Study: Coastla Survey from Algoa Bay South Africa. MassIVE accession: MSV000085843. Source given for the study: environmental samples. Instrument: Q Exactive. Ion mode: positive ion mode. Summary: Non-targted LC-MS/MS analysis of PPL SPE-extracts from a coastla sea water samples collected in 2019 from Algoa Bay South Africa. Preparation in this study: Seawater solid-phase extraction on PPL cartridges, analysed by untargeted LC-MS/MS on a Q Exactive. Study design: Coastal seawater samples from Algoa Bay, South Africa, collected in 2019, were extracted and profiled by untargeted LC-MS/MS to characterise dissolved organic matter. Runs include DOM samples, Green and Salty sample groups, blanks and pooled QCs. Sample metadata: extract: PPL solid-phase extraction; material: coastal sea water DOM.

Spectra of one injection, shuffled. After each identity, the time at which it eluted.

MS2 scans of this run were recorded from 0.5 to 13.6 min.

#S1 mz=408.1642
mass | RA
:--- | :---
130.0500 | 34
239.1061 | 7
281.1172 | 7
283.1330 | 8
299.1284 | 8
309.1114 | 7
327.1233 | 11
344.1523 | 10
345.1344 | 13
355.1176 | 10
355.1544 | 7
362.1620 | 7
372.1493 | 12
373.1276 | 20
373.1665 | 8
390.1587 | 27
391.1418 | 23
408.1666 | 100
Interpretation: The ion is C20H26NO8+. Estimated probability 0.96. Retention 4.1 min.
Assigned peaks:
  239.1061 C16H15O2+
  281.1172 C18H17O3+
  283.1330 C18H19O3+
  299.1284 C18H19O4+
  327.1233 C19H19O5+
  345.1344 C19H21O6+
  355.1176 C20H19O6+
  373.1276 C20H21O7+
  408.1666 C20H26NO8+ precursor

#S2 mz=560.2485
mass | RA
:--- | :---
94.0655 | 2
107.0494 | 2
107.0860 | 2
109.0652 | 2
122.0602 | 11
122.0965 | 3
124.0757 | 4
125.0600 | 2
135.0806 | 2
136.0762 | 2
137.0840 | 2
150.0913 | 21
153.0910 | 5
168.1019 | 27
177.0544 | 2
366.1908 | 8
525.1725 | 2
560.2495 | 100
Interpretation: Formula C29H37NO10 ([M+H]+), rings plus double bonds: 12. No structure assigned. Retention 5.0 min.
Assigned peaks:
  94.0655 C6H8N+
  107.0494 C7H7O+
  107.0860 C8H11+
  109.0652 C7H9O+
  122.0602 C7H8NO+
  122.0965 C8H12N+
  124.0757 C7H10NO+
  125.0600 C7H9O2+
  136.0762 C8H10NO+
  150.0913 C9H12NO+
  153.0910 C9H13O2+
  168.1019 C9H14NO2+
  177.0544 C10H9O3+
  366.1908 C19H28NO6+
  560.2495 C29H38NO10+ precursor

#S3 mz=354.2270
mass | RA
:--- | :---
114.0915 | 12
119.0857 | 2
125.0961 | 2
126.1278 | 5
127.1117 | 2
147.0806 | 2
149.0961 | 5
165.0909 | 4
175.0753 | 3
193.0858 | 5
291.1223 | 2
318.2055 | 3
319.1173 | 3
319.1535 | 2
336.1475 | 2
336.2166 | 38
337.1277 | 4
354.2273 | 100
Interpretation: Ion C19H32NO5+, likely [M+H]+ of C19H31NO5; structure open. Estimated probability 0.95. Retention 4.8 min.
Assigned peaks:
  114.0915 C6H12NO+
  119.0857 C9H11+
  125.0961 C8H13O+
  126.1278 C8H16N+
  127.1117 C8H15O+
  147.0806 C10H11O+
  149.0961 C10H13O+
  165.0909 C10H13O2+
  175.0753 C11H11O2+
  193.0858 C11H13O3+
  336.2166 C19H30NO4+
  354.2273 C19H32NO5+ precursor

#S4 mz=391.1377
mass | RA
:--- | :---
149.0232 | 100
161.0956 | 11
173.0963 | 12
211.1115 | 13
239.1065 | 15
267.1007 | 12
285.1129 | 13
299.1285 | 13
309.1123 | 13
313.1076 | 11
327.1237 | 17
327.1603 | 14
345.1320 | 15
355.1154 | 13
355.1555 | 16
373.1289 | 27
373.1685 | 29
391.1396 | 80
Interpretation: The ion is C20H23O8+. Estimated probability 1.00. Retention 4.4 min.
Assigned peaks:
  149.0232 C8H5O3+
  173.0963 C12H13O+
  211.1115 C15H15O+
  239.1065 C16H15O2+
  285.1129 C17H17O4+
  299.1285 C18H19O4+
  309.1123 C19H17O4+
  313.1076 C18H17O5+
  327.1237 C19H19O5+
  373.1289 C20H21O7+
  391.1396 C20H23O8+ precursor

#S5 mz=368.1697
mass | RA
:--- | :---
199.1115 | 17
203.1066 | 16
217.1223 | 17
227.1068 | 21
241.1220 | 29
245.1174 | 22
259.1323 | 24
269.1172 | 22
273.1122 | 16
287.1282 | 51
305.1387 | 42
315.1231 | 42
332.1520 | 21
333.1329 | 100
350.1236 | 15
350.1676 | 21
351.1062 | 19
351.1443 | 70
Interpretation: Ion C18H26NO7+, likely [M+NH4]+ of C18H22O7; structure open. Estimated probability 0.98. Retention 4.5 min.
Assigned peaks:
  199.1115 C14H15O+
  203.1066 C13H15O2+
  217.1223 C14H17O2+
  227.1068 C15H15O2+
  241.1220 C16H17O2+
  245.1174 C15H17O3+
  269.1172 C17H17O3+
  273.1122 C16H17O4+
  287.1282 C17H19O4+
  305.1387 C17H21O5+
  315.1231 C18H19O5+
  333.1329 C18H21O6+
  351.1443 C18H23O7+

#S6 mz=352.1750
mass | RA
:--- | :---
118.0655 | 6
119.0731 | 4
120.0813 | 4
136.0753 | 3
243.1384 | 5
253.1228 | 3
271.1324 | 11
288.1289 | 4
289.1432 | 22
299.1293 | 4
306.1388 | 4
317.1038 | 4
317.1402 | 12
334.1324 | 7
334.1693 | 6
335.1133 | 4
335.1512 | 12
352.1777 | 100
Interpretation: The ion is C18H26NO6+. Estimated probability 1.00. Retention 4.7 min.
Assigned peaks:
  243.1384 C16H19O2+
  253.1228 C17H17O2+
  271.1324 C17H19O3+
  289.1432 C17H21O4+
  299.1293 C18H19O4+
  352.1777 C18H26NO6+ precursor

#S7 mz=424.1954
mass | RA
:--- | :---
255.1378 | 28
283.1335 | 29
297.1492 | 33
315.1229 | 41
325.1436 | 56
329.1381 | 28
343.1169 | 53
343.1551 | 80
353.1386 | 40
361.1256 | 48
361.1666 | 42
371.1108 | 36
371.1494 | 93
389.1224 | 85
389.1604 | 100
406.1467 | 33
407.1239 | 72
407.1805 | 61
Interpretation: Ion C21H30NO8+, likely [M+NH4]+ of C21H26O8; structure open. Estimated probability 0.93. Retention 4.7 min.
Assigned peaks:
  255.1378 C17H19O2+
  283.1335 C18H19O3+
  297.1492 C19H21O3+
  315.1229 C18H19O5+
  325.1436 C20H21O4+
  329.1381 C19H21O5+
  343.1551 C20H23O5+
  353.1386 C21H21O5+
  371.1494 C21H23O6+
  389.1604 C21H25O7+

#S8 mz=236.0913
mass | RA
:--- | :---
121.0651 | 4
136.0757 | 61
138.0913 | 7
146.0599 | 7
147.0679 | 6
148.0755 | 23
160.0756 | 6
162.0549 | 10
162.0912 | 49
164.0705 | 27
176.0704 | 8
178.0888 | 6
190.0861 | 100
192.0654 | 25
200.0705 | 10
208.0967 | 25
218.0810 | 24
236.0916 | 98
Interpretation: The ion is C12H14NO4+. Estimated probability 0.99. Retention 4.6 min.
Assigned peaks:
  121.0651 C8H9O+
  136.0757 C8H10NO+
  138.0913 C8H12NO+
  146.0599 C9H8NO+
  148.0755 C9H10NO+
  160.0756 C10H10NO+
  162.0549 C9H8NO2+
  162.0912 C10H12NO+
  164.0705 C9H10NO2+
  176.0704 C10H10NO2+
  190.0861 C11H12NO2+
  192.0654 C10H10NO3+
  200.0705 C12H10NO2+
  208.0967 C11H14NO3+
  218.0810 C12H12NO3+
  236.0916 C12H14NO4+ precursor

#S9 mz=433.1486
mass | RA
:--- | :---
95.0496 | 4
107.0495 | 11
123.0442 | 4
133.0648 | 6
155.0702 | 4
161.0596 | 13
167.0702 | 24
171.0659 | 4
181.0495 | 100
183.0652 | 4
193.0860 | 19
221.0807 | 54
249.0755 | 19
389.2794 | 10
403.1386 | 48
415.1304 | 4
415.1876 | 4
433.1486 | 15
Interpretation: The ion is C22H25O9+. Estimated probability 0.96. Retention 4.5 min.
Assigned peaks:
  107.0495 C7H7O+
  123.0442 C7H7O2+
  133.0648 C9H9O+
  161.0596 C10H9O2+
  167.0702 C9H11O3+
  171.0659 C8H11O4+
  181.0495 C9H9O4+
  193.0860 C11H13O3+
  221.0807 C12H13O4+
  249.0755 C13H13O5+
  403.1386 C21H23O8+
  433.1486 C22H25O9+ precursor

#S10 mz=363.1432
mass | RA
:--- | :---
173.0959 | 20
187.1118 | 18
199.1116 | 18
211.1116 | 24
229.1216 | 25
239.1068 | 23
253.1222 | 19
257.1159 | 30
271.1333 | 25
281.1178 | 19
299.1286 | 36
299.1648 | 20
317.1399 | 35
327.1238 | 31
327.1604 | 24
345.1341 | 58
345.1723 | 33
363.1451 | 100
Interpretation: The ion is C19H23O7+. Estimated probability 0.99. Retention 4.7 min.
Assigned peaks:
  173.0959 C12H13O+
  187.1118 C13H15O+
  199.1116 C14H15O+
  211.1116 C15H15O+
  239.1068 C16H15O2+
  253.1222 C17H17O2+
  271.1333 C17H19O3+
  281.1178 C18H17O3+
  299.1286 C18H19O4+
  317.1399 C18H21O5+
  327.1238 C19H19O5+
  345.1341 C19H21O6+
  363.1451 C19H23O7+ precursor

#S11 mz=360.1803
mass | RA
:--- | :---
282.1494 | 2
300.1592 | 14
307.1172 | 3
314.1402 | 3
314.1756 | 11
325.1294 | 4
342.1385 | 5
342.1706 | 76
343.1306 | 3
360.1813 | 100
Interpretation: The ion is C20H26NO5+. Estimated probability 1.00. Retention 4.2 min.
Assigned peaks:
  300.1592 C18H22NO3+
  314.1756 C19H24NO3+
  342.1706 C20H24NO4+
  360.1813 C20H26NO5+ precursor

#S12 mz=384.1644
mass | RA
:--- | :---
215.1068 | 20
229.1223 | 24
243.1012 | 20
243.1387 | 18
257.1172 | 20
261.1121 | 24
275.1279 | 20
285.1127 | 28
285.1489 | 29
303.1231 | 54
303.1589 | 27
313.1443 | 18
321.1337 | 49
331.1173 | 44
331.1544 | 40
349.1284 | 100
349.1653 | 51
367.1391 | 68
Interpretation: Ion C18H26NO8+, likely [M+NH4]+ of C18H22O8; structure open. Estimated probability 0.96. Retention 4.5 min.
Assigned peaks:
  215.1068 C14H15O2+
  229.1223 C15H17O2+
  243.1012 C15H15O3+
  243.1387 C16H19O2+
  257.1172 C16H17O3+
  261.1121 C15H17O4+
  275.1279 C16H19O4+
  285.1127 C17H17O4+
  303.1231 C17H19O5+
  321.1337 C17H21O6+
  331.1173 C18H19O6+
  349.1284 C18H21O7+
  367.1391 C18H23O8+

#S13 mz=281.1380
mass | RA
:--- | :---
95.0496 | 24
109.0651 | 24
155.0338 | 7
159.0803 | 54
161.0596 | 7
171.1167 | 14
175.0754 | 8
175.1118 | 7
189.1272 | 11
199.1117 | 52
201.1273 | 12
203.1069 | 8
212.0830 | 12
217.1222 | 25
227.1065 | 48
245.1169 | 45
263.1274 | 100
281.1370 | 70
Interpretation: C15H20O5, [M+H]+: Artemisitene or an isomer (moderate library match). C=C1C(=O)OC2OC3(C)CCC4C(C)CCC1C24OO3. Compound class: Prenol lipids. Retention 4.6 min.
Assigned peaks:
  159.0803 C11H11O+
  171.1167 C13H15+
  175.0754 C11H11O2+
  175.1118 C12H15O+
  189.1272 C13H17O+
  199.1117 C14H15O+
  203.1069 C13H15O2+
  217.1222 C14H17O2+
  227.1065 C15H15O2+
  245.1169 C15H17O3+
  263.1274 C15H19O4+
  281.1370 C15H21O5+ precursor

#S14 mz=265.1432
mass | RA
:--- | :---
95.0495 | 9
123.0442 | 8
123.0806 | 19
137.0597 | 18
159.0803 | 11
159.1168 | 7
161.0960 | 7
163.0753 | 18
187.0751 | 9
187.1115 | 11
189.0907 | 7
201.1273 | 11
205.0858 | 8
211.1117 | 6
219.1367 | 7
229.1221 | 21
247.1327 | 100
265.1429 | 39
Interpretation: The ion is C15H21O4+. Class: Prenol lipids. Estimated probability 1.00. Retention 4.9 min.
Assigned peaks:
  95.0495 C6H7O+
  123.0442 C7H7O2+
  123.0806 C8H11O+
  137.0597 C8H9O2+
  159.0803 C11H11O+
  159.1168 C12H15+
  163.0753 C10H11O2+
  187.0751 C12H11O2+
  187.1115 C13H15O+
  189.0907 C12H13O2+
  201.1273 C14H17O+
  205.0858 C12H13O3+
  211.1117 C15H15O+
  229.1221 C15H17O2+
  247.1327 C15H19O3+
  265.1429 C15H21O4+ precursor

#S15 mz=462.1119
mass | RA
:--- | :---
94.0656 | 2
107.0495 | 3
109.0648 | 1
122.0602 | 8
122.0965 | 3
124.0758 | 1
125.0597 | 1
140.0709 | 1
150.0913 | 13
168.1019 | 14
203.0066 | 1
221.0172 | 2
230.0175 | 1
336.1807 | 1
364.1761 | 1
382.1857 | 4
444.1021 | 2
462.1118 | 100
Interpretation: Ion C19H29BrNO7+, likely [M+H]+ of C19H28BrNO7; structure open. Class: Macrolides and analogues. Estimated probability 0.96. Retention 4.3 min.
Chance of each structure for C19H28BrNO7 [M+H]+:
  CC1CC(O)(C(C)Br)C(=O)OC2CCN(C)CC=C(COC(=O)C1(C)O)C2=O (in silico), p=0.13
  CC1CC(O)(C(C)O)C(=O)OC2CCN(C)CC=C(COC(=O)C1(C)Br)C2=O (in silico), p=0.04
  something else, p=0.83
Assigned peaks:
  94.0656 C6H8N+
  107.0495 C7H7O+
  109.0648 C7H9O+
  122.0602 C7H8NO+
  122.0965 C8H12N+
  124.0758 C7H10NO+
  125.0597 C7H9O2+
  140.0709 C7H10NO2+
  150.0913 C9H12NO+
  168.1019 C9H14NO2+
  203.0066 C8H12BrO+
  221.0172 C8H14BrO2+
  230.0175 C9H13BrNO+
  336.1807 C18H26NO5+
  364.1761 C19H26NO6+
  382.1857 C19H28NO7+
  444.1021 C19H27BrNO6+
  462.1118 C19H29BrNO7+ precursor

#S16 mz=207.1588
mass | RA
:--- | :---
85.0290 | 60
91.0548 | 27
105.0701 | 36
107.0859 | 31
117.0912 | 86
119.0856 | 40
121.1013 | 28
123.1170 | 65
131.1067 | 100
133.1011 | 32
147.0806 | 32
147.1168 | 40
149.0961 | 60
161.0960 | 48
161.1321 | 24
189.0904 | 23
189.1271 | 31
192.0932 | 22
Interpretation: Ion C10H23O4+, likely [M+H]+ of C10H22O4; structure open. Class: Organooxygen compounds. Estimated probability 0.96. Retention 4.8 min.
Assigned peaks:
  85.0290 C4H5O2+
  91.0548 C7H7+
  105.0701 C8H9+
  107.0859 C8H11+
  117.0912 C6H13O2+
  119.0856 C9H11+
  121.1013 C9H13+
  123.1170 C9H15+
  131.1067 C7H15O2+

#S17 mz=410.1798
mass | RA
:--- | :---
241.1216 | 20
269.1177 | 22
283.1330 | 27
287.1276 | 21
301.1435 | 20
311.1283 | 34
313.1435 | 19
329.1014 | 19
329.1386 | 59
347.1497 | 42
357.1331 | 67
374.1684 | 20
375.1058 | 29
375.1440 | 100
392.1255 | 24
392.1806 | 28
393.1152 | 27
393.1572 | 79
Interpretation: Ion C20H28NO8+, likely [M+NH4]+ of C20H24O8; structure open. Estimated probability 0.94. Retention 4.5 min.
Assigned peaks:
  269.1177 C17H17O3+
  283.1330 C18H19O3+
  287.1276 C17H19O4+
  301.1435 C18H21O4+
  311.1283 C19H19O4+
  313.1435 C19H21O4+
  329.1014 C18H17O6+
  329.1386 C19H21O5+
  347.1497 C19H23O6+
  357.1331 C20H21O6+
  375.1440 C20H23O7+

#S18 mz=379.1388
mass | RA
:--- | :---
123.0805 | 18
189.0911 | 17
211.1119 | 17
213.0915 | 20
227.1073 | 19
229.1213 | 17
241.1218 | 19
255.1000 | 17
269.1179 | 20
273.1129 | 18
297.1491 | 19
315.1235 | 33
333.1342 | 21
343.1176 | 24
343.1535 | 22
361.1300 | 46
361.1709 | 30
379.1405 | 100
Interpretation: The ion is C19H23O8+. Estimated probability 0.98. Retention 4.1 min.
Assigned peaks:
  123.0805 C8H11O+
  189.0911 C12H13O2+
  211.1119 C15H15O+
  213.0915 C14H13O2+
  227.1073 C15H15O2+
  241.1218 C16H17O2+
  269.1179 C17H17O3+
  273.1129 C16H17O4+
  315.1235 C18H19O5+
  333.1342 C18H21O6+
  343.1176 C19H19O6+
  361.1300 C19H21O7+
  379.1405 C19H23O8+ precursor

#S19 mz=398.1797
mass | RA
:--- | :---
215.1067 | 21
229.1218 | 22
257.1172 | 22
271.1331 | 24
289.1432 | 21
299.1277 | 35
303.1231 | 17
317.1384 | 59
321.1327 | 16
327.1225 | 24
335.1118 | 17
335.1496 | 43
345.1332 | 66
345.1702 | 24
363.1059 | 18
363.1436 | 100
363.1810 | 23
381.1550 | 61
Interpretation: Ion C19H28NO8+, likely [M+NH4]+ of C19H24O8; structure open. Estimated probability 0.97. Retention 4.8 min.
Assigned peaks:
  215.1067 C14H15O2+
  229.1218 C15H17O2+
  257.1172 C16H17O3+
  271.1331 C17H19O3+
  289.1432 C17H21O4+
  299.1277 C18H19O4+
  303.1231 C17H19O5+
  317.1384 C18H21O5+
  321.1327 C17H21O6+
  327.1225 C19H19O5+
  335.1496 C18H23O6+
  345.1332 C19H21O6+
  363.1436 C19H23O7+
  381.1550 C19H25O8+

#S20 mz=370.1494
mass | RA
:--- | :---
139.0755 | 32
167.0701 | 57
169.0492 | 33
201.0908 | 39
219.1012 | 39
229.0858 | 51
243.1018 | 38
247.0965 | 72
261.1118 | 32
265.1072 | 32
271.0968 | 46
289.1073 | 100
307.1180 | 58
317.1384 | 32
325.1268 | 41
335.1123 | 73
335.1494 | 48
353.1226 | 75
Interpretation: Ion C17H24NO8+, likely [M+NH4]+ of C17H20O8; structure open. Estimated probability 0.99. Retention 4.1 min.
Assigned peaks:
  139.0755 C8H11O2+
  167.0701 C9H11O3+
  169.0492 C8H9O4+
  201.0908 C13H13O2+
  219.1012 C13H15O3+
  229.0858 C14H13O3+
  243.1018 C15H15O3+
  247.0965 C14H15O4+
  261.1118 C15H17O4+
  265.1072 C14H17O5+
  271.0968 C16H15O4+
  289.1073 C16H17O5+
  307.1180 C16H19O6+
  335.1123 C17H19O7+
  353.1226 C17H21O8+

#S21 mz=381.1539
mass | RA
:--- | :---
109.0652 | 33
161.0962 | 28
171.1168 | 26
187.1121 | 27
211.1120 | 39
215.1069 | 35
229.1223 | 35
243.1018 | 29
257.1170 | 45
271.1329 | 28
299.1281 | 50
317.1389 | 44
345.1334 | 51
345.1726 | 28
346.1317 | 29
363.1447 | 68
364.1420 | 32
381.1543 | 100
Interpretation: The ion is C19H25O8+. Estimated probability 1.00. Retention 4.1 min.
Assigned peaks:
  109.0652 C7H9O+
  171.1168 C13H15+
  187.1121 C13H15O+
  211.1120 C15H15O+
  215.1069 C14H15O2+
  229.1223 C15H17O2+
  243.1018 C15H15O3+
  257.1170 C16H17O3+
  271.1329 C17H19O3+
  299.1281 C18H19O4+
  317.1389 C18H21O5+
  345.1334 C19H21O6+
  363.1447 C19H23O7+
  381.1543 C19H25O8+ precursor

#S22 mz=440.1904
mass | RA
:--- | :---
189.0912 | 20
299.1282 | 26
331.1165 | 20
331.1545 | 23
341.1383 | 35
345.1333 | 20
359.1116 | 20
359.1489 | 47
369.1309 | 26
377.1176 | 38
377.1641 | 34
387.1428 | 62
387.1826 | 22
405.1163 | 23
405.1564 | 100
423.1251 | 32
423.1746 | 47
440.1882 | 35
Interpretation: Ion C21H30NO9+, likely [M+NH4]+ of C21H26O9; structure open. Estimated probability 0.93. Retention 4.6 min.
Assigned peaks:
  189.0912 C12H13O2+
  299.1282 C18H19O4+
  331.1545 C19H23O5+
  341.1383 C20H21O5+
  345.1333 C19H21O6+
  359.1489 C20H23O6+
  405.1564 C21H25O8+
  440.1882 C21H30NO9+ precursor
